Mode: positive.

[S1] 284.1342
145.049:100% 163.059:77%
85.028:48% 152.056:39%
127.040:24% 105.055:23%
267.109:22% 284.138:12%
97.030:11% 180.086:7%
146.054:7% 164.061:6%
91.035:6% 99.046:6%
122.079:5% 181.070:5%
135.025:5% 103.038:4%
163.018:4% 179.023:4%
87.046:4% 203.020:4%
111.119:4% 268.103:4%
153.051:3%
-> Ion formula C10H22NO8+; adduct and structure open. Confidence 0.99. tR 36 s.
Peaks:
267.109 = C10H19O8+ loss of NH3
180.086 = C6H14NO5+
152.056 = C4H10NO5+
145.049 = C6H9O4+
127.040 = C6H7O3+
105.055 = C4H9O3+
85.028 = C4H5O2+

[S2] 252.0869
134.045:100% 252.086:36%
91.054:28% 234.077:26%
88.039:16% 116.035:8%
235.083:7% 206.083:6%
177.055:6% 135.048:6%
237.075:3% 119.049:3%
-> Formula C12H13NO5, ion [M+H]+. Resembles Phenylacetylaspartic acid (OC(=O)CC(NC(=O)Cc1ccccc1)C(=O)O) but not peak for peak; possibly an isomer. Class: Organic acids and derivatives > Carboxylic acids and derivatives. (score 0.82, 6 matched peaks). tR 114 s.
Peaks:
252.086 = precursor
134.045 = C4H8NO4+
116.035 = C4H6NO3+
91.054 = C7H7+
88.039 = C3H6NO2+

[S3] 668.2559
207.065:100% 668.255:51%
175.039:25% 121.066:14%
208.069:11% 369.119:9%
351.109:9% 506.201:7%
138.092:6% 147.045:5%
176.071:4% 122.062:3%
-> Ion formula C31H42NO15+; adduct and structure open. Confidence 1.00. tR 117 s.
Peaks:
668.255 = precursor
506.201 = C25H32NO10+
369.119 = C17H21O9+
351.109 = C17H19O8+
207.065 = C11H11O4+
175.039 = C10H7O3+
147.045 = C9H7O2+
138.092 = C8H12NO+
121.066 = C8H9O+

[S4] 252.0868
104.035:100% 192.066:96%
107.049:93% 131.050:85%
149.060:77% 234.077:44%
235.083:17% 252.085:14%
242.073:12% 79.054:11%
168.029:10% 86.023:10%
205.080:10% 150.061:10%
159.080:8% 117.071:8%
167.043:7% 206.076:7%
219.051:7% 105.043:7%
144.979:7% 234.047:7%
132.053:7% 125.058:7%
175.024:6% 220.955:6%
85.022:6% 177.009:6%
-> C12H14NO5+; most likely C12H13NO5 as [M+H]+. No structure assigned. Confidence 0.95. tR 118 s.
Candidates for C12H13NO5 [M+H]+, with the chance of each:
0.21 O=C(O)CC(=O)NC(CC(=O)O)c1ccccc1 (in silico)
0.79 not listed
Peaks:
252.085 = precursor
234.077 = C12H12NO4+ loss of H2O
192.066 = C10H10NO3+ loss of C2H4O2
168.029 = C7H6NO4+ loss of C5H8O
159.080 = C11H11O+ loss of CH3NO4
149.060 = C9H9O2+
131.050 = C9H7O+
117.071 = C9H9+
107.049 = C7H7O+
104.035 = C3H6NO3+
86.023 = C3H4NO2+
79.054 = C6H7+

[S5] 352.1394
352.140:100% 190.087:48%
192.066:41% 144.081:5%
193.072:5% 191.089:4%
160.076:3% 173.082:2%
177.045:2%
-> C17H22NO7+; most likely C17H21NO7 as [M+H]+. No structure assigned. Confidence 0.93. tR 97 s.
Candidates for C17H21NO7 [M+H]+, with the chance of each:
0.09 Cn1c(=O)cc(COC2OC(CO)C(O)C(O)C2O)c2ccccc21 (in silico)
0.08 Cn1c(COC2OC(CO)C(O)C(O)C2O)cc(=O)c2ccccc21 (in silico)
0.83 not listed
Peaks:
352.140 = precursor
192.066 = C10H10NO3+
190.087 = C11H12NO2+
160.076 = C10H10NO+
144.081 = C10H10N+

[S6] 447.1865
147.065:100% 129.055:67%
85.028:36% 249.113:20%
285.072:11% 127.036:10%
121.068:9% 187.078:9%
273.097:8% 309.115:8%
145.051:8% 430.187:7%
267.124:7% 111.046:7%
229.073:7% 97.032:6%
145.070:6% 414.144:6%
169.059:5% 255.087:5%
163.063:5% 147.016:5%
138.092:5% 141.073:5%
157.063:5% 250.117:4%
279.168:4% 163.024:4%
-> C20H31O11+; most likely C20H30O11 as [M+H]+. No structure assigned. Confidence 0.95. tR 116 s.
Peaks:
273.097 = C12H17O7+
267.124 = C14H19O5+
255.087 = C12H15O6+
249.113 = C14H17O4+
163.024 = C5H7O6+
147.065 = C6H11O4+
129.055 = C6H9O3+
85.028 = C4H5O2+

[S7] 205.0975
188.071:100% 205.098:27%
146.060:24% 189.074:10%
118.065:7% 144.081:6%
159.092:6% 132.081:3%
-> Level 2: Tryptophan | C11H12N2O2 | [M+H]+ | NC(Cc1c[nH]c2ccccc12)C(=O)O The spectrum does not separate it from O=C(O)CNCc1c[nH]c2ccccc12. Class: Indoles and derivatives. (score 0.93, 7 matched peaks). tR 83 s.
Peaks:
205.098 = precursor
188.071 = C11H10NO2+ loss of NH3
159.092 = C10H11N2+ loss of CH2O2
146.060 = C9H8NO+ loss of C2H5NO
144.081 = C10H10N+ loss of CH3NO2
132.081 = C9H10N+ loss of C2H3NO2
118.065 = C8H8N+ loss of C3H5NO2

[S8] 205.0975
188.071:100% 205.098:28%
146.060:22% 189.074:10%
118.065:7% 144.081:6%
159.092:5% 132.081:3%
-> C11H12N2O2, seen as [M+H]+. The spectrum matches Tryptophan, NC(Cc1c[nH]c2ccccc12)C(=O)O (MSI level 2). Ambiguous: O=C(O)CNCc1c[nH]c2ccccc12 fits too. Class: Organoheterocyclic compounds / Indoles and derivatives. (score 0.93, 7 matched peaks). tR 84 s.
Peaks:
205.098 = precursor
188.071 = C11H10NO2+ loss of NH3
159.092 = C10H11N2+ loss of CH2O2
146.060 = C9H8NO+ loss of C2H5NO
144.081 = C10H10N+ loss of CH3NO2
132.081 = C9H10N+ loss of C2H3NO2
118.065 = C8H8N+ loss of C3H5NO2

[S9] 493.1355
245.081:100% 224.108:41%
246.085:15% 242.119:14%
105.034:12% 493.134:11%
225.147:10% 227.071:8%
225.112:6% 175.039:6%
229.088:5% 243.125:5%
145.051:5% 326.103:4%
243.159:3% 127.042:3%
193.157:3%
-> Ion formula C23H25O12+; adduct and structure open. Confidence 0.98. tR 170 s.
Peaks:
493.134 = precursor
245.081 = C14H13O4+
227.071 = C14H11O3+
175.039 = C10H7O3+
105.034 = C7H5O+

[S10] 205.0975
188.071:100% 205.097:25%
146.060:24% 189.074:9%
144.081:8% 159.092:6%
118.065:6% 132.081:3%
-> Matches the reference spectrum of Tryptophan. Formula C11H12N2O2, ion [M+H]+, structure NC(Cc1c[nH]c2ccccc12)C(=O)O. Could also be O=C(O)CNCc1c[nH]c2ccccc12. (Organoheterocyclic compounds / Indoles and derivatives). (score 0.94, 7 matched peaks). tR 86 s.
Peaks:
205.097 = precursor
188.071 = C11H10NO2+ loss of NH3
159.092 = C10H11N2+ loss of CH2O2
146.060 = C9H8NO+ loss of C2H5NO
144.081 = C10H10N+ loss of CH3NO2
132.081 = C9H10N+ loss of C2H3NO2
118.065 = C8H8N+ loss of C3H5NO2

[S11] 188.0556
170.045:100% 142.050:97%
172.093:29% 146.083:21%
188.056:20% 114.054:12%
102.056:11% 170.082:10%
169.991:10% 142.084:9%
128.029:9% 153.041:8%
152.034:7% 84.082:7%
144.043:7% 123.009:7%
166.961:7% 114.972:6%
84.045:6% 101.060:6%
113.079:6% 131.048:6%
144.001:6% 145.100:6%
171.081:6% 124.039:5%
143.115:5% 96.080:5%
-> C7H10NO5+; most likely C7H9NO5 as [M+H]+. No structure assigned. Confidence 0.90. tR 25 s.
Peaks:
188.056 = precursor
170.045 = C7H8NO4+ loss of H2O
152.034 = C7H6NO3+ loss of 2 H2O
142.050 = C6H8NO3+ loss of CH2O2
124.039 = C6H6NO2+ loss of CH2O2 + H2O
102.056 = C4H8NO2+ loss of C3H2O3
101.060 = C5H9O2+ loss of C2HNO3
84.045 = C4H6NO+

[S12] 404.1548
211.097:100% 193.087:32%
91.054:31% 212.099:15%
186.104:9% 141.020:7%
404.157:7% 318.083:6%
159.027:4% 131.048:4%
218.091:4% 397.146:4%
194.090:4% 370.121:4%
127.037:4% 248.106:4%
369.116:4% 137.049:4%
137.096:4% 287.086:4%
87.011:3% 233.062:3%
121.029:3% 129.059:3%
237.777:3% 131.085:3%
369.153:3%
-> Ion formula C17H26NO10+; adduct and structure open. Likely class: Organooxygen compounds. Confidence 0.98. tR 135 s.
Peaks:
318.083 = C12H16NO9+ loss of C5H10O
211.097 = C11H15O4+
193.087 = C11H13O3+
91.054 = C7H7+

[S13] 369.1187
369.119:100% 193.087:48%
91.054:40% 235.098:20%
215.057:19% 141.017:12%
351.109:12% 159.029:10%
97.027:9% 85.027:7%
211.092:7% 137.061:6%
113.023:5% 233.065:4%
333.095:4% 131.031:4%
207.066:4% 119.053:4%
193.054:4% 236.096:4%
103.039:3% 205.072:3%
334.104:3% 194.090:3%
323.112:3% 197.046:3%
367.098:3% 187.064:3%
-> Ion formula C17H21O9+; adduct and structure open. Likely class: Organooxygen compounds. Confidence 0.99. tR 134 s.
Peaks:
369.119 = precursor
323.112 = C16H19O7+ loss of CH2O2
235.098 = C13H15O4+
233.065 = C9H13O7+
207.066 = C11H11O4+
205.072 = C8H13O6+
193.087 = C11H13O3+
159.029 = C6H7O5+
113.023 = C5H5O3+
103.039 = C4H7O3+
91.054 = C7H7+

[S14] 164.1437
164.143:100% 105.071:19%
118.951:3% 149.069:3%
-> Ion formula C11H18N+; adduct and structure open. Likely class: Benzene and substituted derivatives. Confidence 0.96. tR 89 s.
Peaks:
164.143 = precursor
105.071 = C8H9+ loss of C3H9N

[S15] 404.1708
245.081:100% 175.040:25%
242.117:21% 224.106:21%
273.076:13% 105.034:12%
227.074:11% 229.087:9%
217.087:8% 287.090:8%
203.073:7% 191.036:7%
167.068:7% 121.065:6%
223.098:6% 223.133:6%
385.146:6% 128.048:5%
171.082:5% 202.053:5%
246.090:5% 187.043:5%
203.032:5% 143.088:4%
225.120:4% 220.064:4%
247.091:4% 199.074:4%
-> C21H26NO7+; most likely C21H25NO7 as [M+H]+. No structure assigned. Confidence 0.93. tR 155 s.
Candidates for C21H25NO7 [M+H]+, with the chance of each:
0.49 O=C(NCC(OC1OC(CO)C(O)C(O)C1O)c1ccccc1)c1ccccc1
0.51 not listed
Peaks:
273.076 = C15H13O5+
245.081 = C14H13O4+
242.117 = C15H16NO2+
229.087 = C14H13O3+
223.133 = C13H19O3+
217.087 = C13H13O3+
175.040 = C10H7O3+
121.065 = C8H9O+
105.034 = C7H5O+

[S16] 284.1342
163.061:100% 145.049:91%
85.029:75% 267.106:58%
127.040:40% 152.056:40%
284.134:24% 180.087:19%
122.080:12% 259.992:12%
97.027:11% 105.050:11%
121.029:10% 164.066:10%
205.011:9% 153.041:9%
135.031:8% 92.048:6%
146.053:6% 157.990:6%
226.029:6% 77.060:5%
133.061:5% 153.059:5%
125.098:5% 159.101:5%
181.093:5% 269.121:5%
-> Ion formula C10H22NO8+; adduct and structure open. Confidence 0.99. tR 32 s.
Peaks:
284.134 = precursor
180.087 = C6H14NO5+
163.061 = C6H11O5+
159.101 = C8H15O3+
153.041 = C4H9O6+
152.056 = C4H10NO5+
145.049 = C6H9O4+
127.040 = C6H7O3+
121.029 = C7H5O2+
85.029 = C4H5O2+
77.060 = C3H9O2+

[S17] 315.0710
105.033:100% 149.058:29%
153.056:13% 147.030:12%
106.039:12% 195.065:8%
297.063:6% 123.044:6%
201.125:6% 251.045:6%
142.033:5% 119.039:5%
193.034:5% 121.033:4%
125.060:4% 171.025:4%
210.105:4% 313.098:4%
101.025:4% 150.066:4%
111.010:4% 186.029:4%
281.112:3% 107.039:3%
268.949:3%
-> Ion formula C13H15O9+; adduct and structure open. This ion alone may not settle the call. Confidence 0.90. tR 75 s.
Peaks:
195.065 = C10H11O4+
193.034 = C6H9O7+
125.060 = C7H9O2+
123.044 = C7H7O2+
105.033 = C7H5O+

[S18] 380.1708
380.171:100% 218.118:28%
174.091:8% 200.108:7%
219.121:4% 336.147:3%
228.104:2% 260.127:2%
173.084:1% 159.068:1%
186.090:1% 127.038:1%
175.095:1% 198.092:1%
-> C19H26NO7+; most likely C19H25NO7 as [M+H]+. No structure assigned. Confidence 0.97. tR 106 s.
Peaks:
380.171 = precursor
218.118 = C13H16NO2+
200.108 = C13H14NO+
174.091 = C11H12NO+

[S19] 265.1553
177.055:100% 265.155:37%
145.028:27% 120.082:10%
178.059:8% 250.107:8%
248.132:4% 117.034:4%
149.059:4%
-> Feruloylputrescine, C14H20N2O3, [M+H]+, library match (level 2). SMILES COc1cc(C=CC(=O)NCCCCN)ccc1O. Class: Phenylpropanoids and polyketides / Cinnamic acids and derivatives. tR 102 s.
Peaks:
265.155 = precursor
177.055 = C10H9O3+ feruloyl acylium
145.028 = C9H5O2+
117.034 = C8H5O+

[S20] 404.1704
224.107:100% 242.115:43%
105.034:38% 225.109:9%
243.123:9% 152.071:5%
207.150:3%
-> C21H26NO7+; most likely C21H25NO7 as [M+H]+. No structure assigned. Confidence 0.92. tR 153 s.
Candidates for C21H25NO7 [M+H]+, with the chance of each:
0.50 O=C(NCC(OC1OC(CO)C(O)C(O)C1O)c1ccccc1)c1ccccc1
0.50 not listed
Peaks:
243.123 = C12H19O5+
242.115 = C12H18O5+•
224.107 = C15H14NO+
152.071 = C8H10NO2+
105.034 = C7H5O+

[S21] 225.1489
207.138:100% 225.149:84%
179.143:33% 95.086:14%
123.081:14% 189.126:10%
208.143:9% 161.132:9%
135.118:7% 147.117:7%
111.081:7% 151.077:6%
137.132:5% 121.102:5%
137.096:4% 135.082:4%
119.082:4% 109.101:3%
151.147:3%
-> C13H21O3+; most likely C13H20O3 as [M+H]+. No structure assigned. Confidence 0.94. tR 148 s.
Peaks:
225.149 = precursor
207.138 = C13H19O2+ loss of H2O
179.143 = C12H19O+ loss of CH2O2
161.132 = C12H17+ loss of CH2O2 + H2O
147.117 = C11H15+ loss of C2H6O3
137.132 = C10H17+ loss of C3H4O3
137.096 = C9H13O+ loss of C4H8O2
135.118 = C10H15+ loss of C3H6O3
135.082 = C9H11O+ loss of C4H10O2
123.081 = C8H11O+
121.102 = C9H13+
111.081 = C7H11O+
95.086 = C7H11+

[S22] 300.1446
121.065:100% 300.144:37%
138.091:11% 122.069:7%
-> C14H22NO6+; most likely C14H21NO6 as [M+H]+. No structure assigned. Confidence 0.99. tR 19 s.
Candidates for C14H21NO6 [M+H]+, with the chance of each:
0.15 NCCc1ccc(OC2OC(CO)C(O)C(O)C2O)cc1 (in silico)
0.85 not listed
Peaks:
300.144 = precursor
138.091 = C8H12NO+
121.065 = C8H9O+

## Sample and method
Source: Citrus sinensis
Mass spectrometer: maXis 4G
Preparation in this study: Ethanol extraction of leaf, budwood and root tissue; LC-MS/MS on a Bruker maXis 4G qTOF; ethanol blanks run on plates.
Genotype: rootstock Swingle
Setting: orchard grove
Material: Roots
Extract: ethanol
Health: Sick
Disease rating: 4
Strain: Valencia scion
Data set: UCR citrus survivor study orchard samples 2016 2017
